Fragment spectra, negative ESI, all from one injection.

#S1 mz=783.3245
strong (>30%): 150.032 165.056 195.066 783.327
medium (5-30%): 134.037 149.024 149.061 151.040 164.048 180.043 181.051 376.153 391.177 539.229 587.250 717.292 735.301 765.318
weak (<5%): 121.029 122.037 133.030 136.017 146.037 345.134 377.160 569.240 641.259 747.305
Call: Unassigned. Energy setting: 27.5.

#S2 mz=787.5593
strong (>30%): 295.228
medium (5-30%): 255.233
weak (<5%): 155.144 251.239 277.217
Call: Unknown. Energy setting: 27.5.

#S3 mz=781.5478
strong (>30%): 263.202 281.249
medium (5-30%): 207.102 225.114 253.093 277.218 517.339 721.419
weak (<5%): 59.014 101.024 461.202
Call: No confident match or formula. Energy setting: 27.5.

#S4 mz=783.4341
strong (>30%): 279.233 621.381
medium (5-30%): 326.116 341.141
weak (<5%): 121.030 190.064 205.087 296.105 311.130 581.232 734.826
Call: No annotation. Energy setting: 27.5.

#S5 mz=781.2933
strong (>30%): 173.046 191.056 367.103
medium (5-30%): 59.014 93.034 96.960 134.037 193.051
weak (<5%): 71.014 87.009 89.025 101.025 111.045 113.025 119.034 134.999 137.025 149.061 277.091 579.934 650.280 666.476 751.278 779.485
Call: Not annotated. Energy setting: 27.5.

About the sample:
Source given for the study: Coptis chinensis
MS platform: Q Exactive
Project: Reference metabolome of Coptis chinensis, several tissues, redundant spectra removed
